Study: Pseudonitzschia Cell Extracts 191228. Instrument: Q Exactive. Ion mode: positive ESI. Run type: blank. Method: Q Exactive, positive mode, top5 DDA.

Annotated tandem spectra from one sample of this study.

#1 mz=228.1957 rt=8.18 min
81.071 37 C6H9+ loss of C7H17NO2
83.086 38 C6H11+ loss of C7H15NO2
95.086 100 C7H11+ loss of C6H15NO2
97.102 28 C7H13+ loss of C6H13NO2
109.102 65 C8H13+ loss of C5H13NO2
119.086 19 C9H11+ loss of C4H15NO2
133.101 24 C10H13+ loss of C3H13NO2
175.148 79 C13H19+ loss of 2 H2O + NH3
193.159 34 C13H21O+ loss of H2O + NH3
228.196 17 C13H26NO2+ (precursor)
Interpretation: Ion formula C13H26NO2+; adduct and structure open. Likely class: Fatty Acyls. Confidence 1.00.

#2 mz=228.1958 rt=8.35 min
81.070 40 C6H9+ loss of C7H17NO2
83.086 40 C6H11+ loss of C7H15NO2
95.086 100 C7H11+ loss of C6H15NO2
97.102 31 C7H13+ loss of C6H13NO2
109.102 67 C8H13+ loss of C5H13NO2
119.086 19 C9H11+ loss of C4H15NO2
133.101 25 C10H13+ loss of C3H13NO2
175.148 86 C13H19+ loss of 2 H2O + NH3
193.159 39 C13H21O+ loss of H2O + NH3
228.197 20 C13H26NO2+ (precursor)
Interpretation: Ion formula C13H26NO2+; adduct and structure open. Likely class: Fatty Acyls. Confidence 1.00.

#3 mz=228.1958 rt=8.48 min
81.070 42 C6H9+ loss of C7H17NO2
83.086 44 C6H11+ loss of C7H15NO2
95.086 100 C7H11+ loss of C6H15NO2
97.102 28 C7H13+ loss of C6H13NO2
109.102 65 C8H13+ loss of C5H13NO2
119.086 18 C9H11+ loss of C4H15NO2
133.101 24 C10H13+ loss of C3H13NO2
175.148 81 C13H19+ loss of 2 H2O + NH3
193.159 29 C13H21O+ loss of H2O + NH3
228.196 18 C13H26NO2+ (precursor)
Interpretation: Ion formula C13H26NO2+; adduct and structure open. Likely class: Fatty Acyls. Confidence 1.00.

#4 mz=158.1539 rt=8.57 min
97.008 1
102.092 30 C5H12NO+ loss of C4H8
106.992 1
116.107 1
125.003 2
158.154 100 C9H20NO+ (precursor)
Interpretation: Likely formula C9H19NO ([M+H]+, ion C9H20NO+). Confidence 0.91.

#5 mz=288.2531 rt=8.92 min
83.086 37 C6H11+
100.113 23 C6H14N+ loss of C10H20O3
101.097 3
107.086 3
118.123 100 C6H16NO+ loss of C10H18O2
135.117 3
144.102 14 C7H14NO2+ loss of C9H20O
252.233 2
270.243 51 C16H32NO2+ loss of H2O
288.254 44 C16H34NO3+ (precursor)
Interpretation: Likely formula C16H33NO3 ([M+H]+, ion C16H34NO3+). Likely class: Fatty Acyls. Confidence 1.00.

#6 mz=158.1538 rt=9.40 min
88.113 1 C5H14N+ loss of C4H6O
102.092 30 C5H12NO+ loss of C4H8
116.107 1 C6H14NO+ loss of C3H6
125.003 1
158.154 100 C9H20NO+ (precursor)
Interpretation: Likely formula C9H19NO ([M+H]+, ion C9H20NO+). Confidence 0.91.

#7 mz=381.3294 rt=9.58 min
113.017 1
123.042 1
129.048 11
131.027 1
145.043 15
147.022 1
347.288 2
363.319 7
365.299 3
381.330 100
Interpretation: No confident match or formula.

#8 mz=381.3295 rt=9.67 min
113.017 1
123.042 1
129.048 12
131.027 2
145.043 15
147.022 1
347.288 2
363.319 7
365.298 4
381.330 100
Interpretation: Unassigned.

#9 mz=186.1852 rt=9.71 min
88.076 1
102.092 1
116.107 46 C6H14NO+ loss of C5H10
121.966 5
144.982 2
186.185 100 C11H24NO+ (precursor)
Interpretation: Ion formula C11H24NO+; adduct and structure open. Confidence 1.00.

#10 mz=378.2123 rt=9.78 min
85.065 30 C5H9O+
87.045 23 C4H7O2+
97.065 90 C6H9O+
99.045 100 C5H7O2+
101.060 28 C5H9O2+
113.060 47 C6H9O2+
123.081 22 C8H11O+
131.071 21 C6H11O3+
141.091 21 C8H13O2+
378.210 19 C17H32NO8+ (precursor)
Interpretation: Ion formula C17H32NO8+; adduct and structure open. Confidence 0.95.
Ranked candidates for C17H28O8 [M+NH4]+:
  25% C(OCC(COCC1CO1)(COCC1CO1)COCC1CO1)C1CO1
  75% something else

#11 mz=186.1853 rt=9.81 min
116.107 51 C6H14NO+ loss of C5H10
121.966 2
186.185 100 C11H24NO+ (precursor)
Interpretation: Likely formula C11H23NO ([M+H]+, ion C11H24NO+). Confidence 0.98.
Ranked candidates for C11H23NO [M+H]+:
  18% 4-methyl-N-(2-methylbutyl)pentanamide, CCC(C)CNC(=O)CCC(C)C
  7% CCC(C)CNC(=O)C(C)C(C)C (in silico)
  3% N-[(2S)-2-methylbutyl]hexanamide, CCCCCC(=O)NCC(C)CC
  72% something else

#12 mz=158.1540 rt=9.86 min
88.113 1 C5H14N+ loss of C4H6O
99.081 1
102.092 31 C5H12NO+ loss of C4H8
116.107 1
158.154 100 C9H20NO+ (precursor)
Interpretation: Likely formula C9H19NO ([M+H]+, ion C9H20NO+). Confidence 0.94.
Ranked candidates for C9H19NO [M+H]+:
  26% N-butylpentanamide, CCCCNC(=O)CCCC
  74% something else

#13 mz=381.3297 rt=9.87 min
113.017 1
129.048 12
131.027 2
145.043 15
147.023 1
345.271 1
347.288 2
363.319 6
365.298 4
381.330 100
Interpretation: Unknown.

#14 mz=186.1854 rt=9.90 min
116.107 36 C6H14NO+ loss of C5H10
121.966 2
186.185 100 C11H24NO+ (precursor)
Interpretation: Likely formula C11H23NO ([M+H]+, ion C11H24NO+). Confidence 0.99.

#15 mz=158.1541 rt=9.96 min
88.113 2 C5H14N+ loss of C4H6O
99.081 1
102.092 32 C5H12NO+ loss of C4H8
116.107 1
158.154 100 C9H20NO+ (precursor)
Interpretation: Likely formula C9H19NO ([M+H]+, ion C9H20NO+). Confidence 0.93.

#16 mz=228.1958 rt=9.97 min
81.070 41 C6H9+ loss of C7H17NO2
83.086 39 C6H11+ loss of C7H15NO2
95.086 100 C7H11+ loss of C6H15NO2
97.102 27 C7H13+ loss of C6H13NO2
109.102 70 C8H13+ loss of C5H13NO2
133.101 23 C10H13+ loss of C3H13NO2
163.965 27
175.148 77 C13H19+ loss of 2 H2O + NH3
187.189 58
193.159 35 C13H21O+ loss of H2O + NH3
Interpretation: Ion formula C13H26NO2+; adduct and structure open. Likely class: Fatty Acyls. Confidence 1.00.

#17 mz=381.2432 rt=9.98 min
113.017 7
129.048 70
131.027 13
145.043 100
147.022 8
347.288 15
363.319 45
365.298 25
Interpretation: No confident match or formula.

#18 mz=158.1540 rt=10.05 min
88.113 1
99.081 1
102.092 32 C5H12NO+ loss of C4H8
116.107 1
158.154 100 C9H20NO+ (precursor)
Interpretation: Likely formula C9H19NO ([M+H]+, ion C9H20NO+). Confidence 0.92.

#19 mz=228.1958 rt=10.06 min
81.070 45 C6H9+ loss of C7H17NO2
83.086 36 C6H11+ loss of C7H15NO2
95.086 100 C7H11+ loss of C6H15NO2
97.102 31 C7H13+ loss of C6H13NO2
109.101 66 C8H13+ loss of C5H13NO2
133.101 24 C10H13+ loss of C3H13NO2
163.965 26
175.148 79 C13H19+ loss of 2 H2O + NH3
187.189 50
193.159 35 C13H21O+ loss of H2O + NH3
Interpretation: Ion formula C13H26NO2+; adduct and structure open. Likely class: Fatty Acyls. Confidence 1.00.

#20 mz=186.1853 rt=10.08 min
116.107 30 C6H14NO+ loss of C5H10
121.966 4
130.123 1
144.982 1
186.185 100 C11H24NO+ (precursor)
Interpretation: Likely formula C11H23NO ([M+H]+, ion C11H24NO+). Confidence 0.98.
Ranked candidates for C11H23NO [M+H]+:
  18% 4-methyl-N-(2-methylbutyl)pentanamide, CCC(C)CNC(=O)CCC(C)C
  7% CCC(C)CNC(=O)C(C)C(C)C (in silico)
  3% N-[(2S)-2-methylbutyl]hexanamide, CCCCCC(=O)NCC(C)CC
  72% something else

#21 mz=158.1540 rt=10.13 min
88.113 1
95.086 1
99.081 1
102.092 29 C5H12NO+ loss of C4H8
116.107 2 C6H14NO+ loss of C3H6
158.154 100 C9H20NO+ (precursor)
Interpretation: Ion formula C9H20NO+; adduct and structure open. Confidence 0.99.

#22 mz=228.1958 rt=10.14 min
81.070 35 C6H9+ loss of C7H17NO2
83.086 34 C6H11+ loss of C7H15NO2
95.086 100 C7H11+ loss of C6H15NO2
97.102 24 C7H13+ loss of C6H13NO2
109.102 59 C8H13+ loss of C5H13NO2
133.101 21 C10H13+ loss of C3H13NO2
163.965 18
175.148 72 C13H19+ loss of 2 H2O + NH3
187.189 34
193.159 32 C13H21O+ loss of H2O + NH3
Interpretation: Ion formula C13H26NO2+; adduct and structure open. Likely class: Fatty Acyls. Confidence 1.00.

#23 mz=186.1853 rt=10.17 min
116.107 45 C6H14NO+ loss of C5H10
121.966 4
144.982 2
186.185 100 C11H24NO+ (precursor)
Interpretation: Likely formula C11H23NO ([M+H]+, ion C11H24NO+). Confidence 0.98.
Ranked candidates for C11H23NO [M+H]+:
  18% 4-methyl-N-(2-methylbutyl)pentanamide, CCC(C)CNC(=O)CCC(C)C
  7% CCC(C)CNC(=O)C(C)C(C)C (in silico)
  3% N-[(2S)-2-methylbutyl]hexanamide, CCCCCC(=O)NCC(C)CC
  72% something else

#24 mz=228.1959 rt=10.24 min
81.071 38 C6H9+ loss of C7H17NO2
83.086 37 C6H11+ loss of C7H15NO2
95.086 100 C7H11+ loss of C6H15NO2
97.102 25 C7H13+ loss of C6H13NO2
109.102 65 C8H13+ loss of C5H13NO2
133.101 25 C10H13+ loss of C3H13NO2
163.965 20
175.148 85 C13H19+ loss of 2 H2O + NH3
187.189 33
193.159 35 C13H21O+ loss of H2O + NH3
Interpretation: Ion formula C13H26NO2+; adduct and structure open. Likely class: Fatty Acyls. Confidence 1.00.

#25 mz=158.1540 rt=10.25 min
88.113 1
95.086 1
99.081 1
102.092 31 C5H12NO+ loss of C4H8
116.107 1
158.154 100 C9H20NO+ (precursor)
Interpretation: Likely formula C9H19NO ([M+H]+, ion C9H20NO+). Confidence 0.97.
Ranked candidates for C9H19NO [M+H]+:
  14% N-(2-methylpropyl)pentanamide, CCCCC(=O)NCC(C)C
  86% something else

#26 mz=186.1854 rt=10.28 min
81.071 2 C6H9+ loss of C5H15NO
85.065 1
103.956 1
116.107 32 C6H14NO+ loss of C5H10
121.966 14
123.117 2 C9H15+ loss of C2H9NO
126.091 1
144.982 5
186.186 100 C11H24NO+ (precursor)
Interpretation: Likely formula C11H23NO ([M+H]+, ion C11H24NO+). Confidence 0.97.
Ranked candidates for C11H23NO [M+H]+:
  18% 4-methyl-N-(2-methylbutyl)pentanamide, CCC(C)CNC(=O)CCC(C)C
  7% CCC(C)CNC(=O)C(C)C(C)C (in silico)
  3% N-[(2S)-2-methylbutyl]hexanamide, CCCCCC(=O)NCC(C)CC
  72% something else

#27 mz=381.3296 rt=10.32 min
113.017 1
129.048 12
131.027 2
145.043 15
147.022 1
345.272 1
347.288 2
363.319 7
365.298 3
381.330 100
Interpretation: Unassigned.

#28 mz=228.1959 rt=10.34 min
81.070 41 C6H9+ loss of C7H17NO2
83.086 37 C6H11+ loss of C7H15NO2
95.086 100 C7H11+ loss of C6H15NO2
97.102 28 C7H13+ loss of C6H13NO2
109.102 68 C8H13+ loss of C5H13NO2
119.086 21 C9H11+ loss of C4H15NO2
133.101 23 C10H13+ loss of C3H13NO2
163.965 21
175.148 84 C13H19+ loss of 2 H2O + NH3
193.159 34 C13H21O+ loss of H2O + NH3
Interpretation: Ion formula C13H26NO2+; adduct and structure open. Likely class: Fatty Acyls. Confidence 1.00.

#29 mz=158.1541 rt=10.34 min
88.113 2 C5H14N+ loss of C4H6O
99.081 1 C6H11O+ loss of C3H9N
102.092 29 C5H12NO+ loss of C4H8
112.076 1
116.107 1 C6H14NO+ loss of C3H6
158.154 100 C9H20NO+ (precursor)
Interpretation: Likely formula C9H19NO ([M+H]+, ion C9H20NO+). Confidence 0.95.
Ranked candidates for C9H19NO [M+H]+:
  12% N-(2-methylpropyl)pentanamide, CCCCC(=O)NCC(C)C
  88% something else

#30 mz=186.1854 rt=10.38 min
81.071 1
116.107 41 C6H14NO+ loss of C5H10
121.966 6
144.983 2
186.186 100 C11H24NO+ (precursor)
Interpretation: Likely formula C11H23NO ([M+H]+, ion C11H24NO+). Confidence 0.98.
Ranked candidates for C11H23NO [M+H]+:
  18% 4-methyl-N-(2-methylbutyl)pentanamide, CCC(C)CNC(=O)CCC(C)C
  7% CCC(C)CNC(=O)C(C)C(C)C (in silico)
  3% N-[(2S)-2-methylbutyl]hexanamide, CCCCCC(=O)NCC(C)CC
  72% something else

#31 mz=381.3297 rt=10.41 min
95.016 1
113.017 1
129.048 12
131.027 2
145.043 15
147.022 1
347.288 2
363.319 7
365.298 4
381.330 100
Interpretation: Unknown.

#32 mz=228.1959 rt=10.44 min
81.071 39 C6H9+ loss of C7H17NO2
83.086 36 C6H11+ loss of C7H15NO2
95.086 100 C7H11+ loss of C6H15NO2
97.102 29 C7H13+ loss of C6H13NO2
109.102 64 C8H13+ loss of C5H13NO2
119.086 18 C9H11+ loss of C4H15NO2
133.101 23 C10H13+ loss of C3H13NO2
175.148 81 C13H19+ loss of 2 H2O + NH3
187.189 32
193.159 33 C13H21O+ loss of H2O + NH3
Interpretation: Ion formula C13H26NO2+; adduct and structure open. Confidence 1.00.

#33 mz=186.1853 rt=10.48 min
81.071 1
85.065 1
116.107 38 C6H14NO+ loss of C5H10
121.967 7
123.117 1
144.982 3
186.185 100 C11H24NO+ (precursor)
Interpretation: Likely formula C11H23NO ([M+H]+, ion C11H24NO+). Confidence 0.98.
Ranked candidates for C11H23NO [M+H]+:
  18% 4-methyl-N-(2-methylbutyl)pentanamide, CCC(C)CNC(=O)CCC(C)C
  7% CCC(C)CNC(=O)C(C)C(C)C (in silico)
  3% N-[(2S)-2-methylbutyl]hexanamide, CCCCCC(=O)NCC(C)CC
  72% something else

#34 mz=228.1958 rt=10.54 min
81.070 42 C6H9+ loss of C7H17NO2
83.086 37 C6H11+ loss of C7H15NO2
95.086 100 C7H11+ loss of C6H15NO2
97.102 29 C7H13+ loss of C6H13NO2
109.102 67 C8H13+ loss of C5H13NO2
119.086 19 C9H11+ loss of C4H15NO2
133.101 23 C10H13+ loss of C3H13NO2
175.148 92 C13H19+ loss of 2 H2O + NH3
193.159 36 C13H21O+ loss of H2O + NH3
228.196 21 C13H26NO2+ (precursor)
Interpretation: Ion formula C13H26NO2+; adduct and structure open. Confidence 1.00.

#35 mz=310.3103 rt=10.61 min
81.070 2 C6H9+
83.086 14 C6H11+
85.102 7 C6H13+
95.086 2 C7H11+
97.102 13 C7H13+
109.101 3 C8H13+
111.117 10 C8H15+ loss of C12H25NO
125.133 4 C9H17+ loss of C11H23NO
268.300 24 C18H38N+ loss of C2H2O
310.310 100 C20H40NO+ (precursor)
Interpretation: Ion formula C20H40NO+; adduct and structure open. Confidence 0.97.

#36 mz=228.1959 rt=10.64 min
81.071 37 C6H9+ loss of C7H17NO2
83.086 39 C6H11+ loss of C7H15NO2
95.086 100 C7H11+ loss of C6H15NO2
97.102 28 C7H13+ loss of C6H13NO2
109.102 64 C8H13+ loss of C5H13NO2
119.086 20 C9H11+ loss of C4H15NO2
133.101 24 C10H13+ loss of C3H13NO2
175.148 84 C13H19+ loss of 2 H2O + NH3
193.159 36 C13H21O+ loss of H2O + NH3
228.196 17 C13H26NO2+ (precursor)
Interpretation: Ion formula C13H26NO2+; adduct and structure open. Likely class: Fatty Acyls. Confidence 1.00.

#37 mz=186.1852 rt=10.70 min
81.070 2 C6H9+ loss of C5H15NO
103.956 1
116.107 40 C6H14NO+ loss of C5H10
121.966 9
123.117 1
144.982 3
186.185 100 C11H24NO+ (precursor)
Interpretation: Likely formula C11H23NO ([M+H]+, ion C11H24NO+). Confidence 0.98.
Ranked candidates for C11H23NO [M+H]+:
  18% 4-methyl-N-(2-methylbutyl)pentanamide, CCC(C)CNC(=O)CCC(C)C
  7% CCC(C)CNC(=O)C(C)C(C)C (in silico)
  3% N-[(2S)-2-methylbutyl]hexanamide, CCCCCC(=O)NCC(C)CC
  72% something else

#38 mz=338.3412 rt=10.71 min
81.071 19 C6H9+
83.086 32 C6H11+
95.086 19 C7H11+
97.102 32 C7H13+
109.102 15 C8H13+
111.117 18 C8H15+
135.117 16 C10H15+
303.304 19
321.315 23
338.342 100 C22H44NO+ (precursor)
Interpretation: Likely formula C22H43NO ([M+H]+, ion C22H44NO+). Likely class: Fatty Acyls. Confidence 0.96.
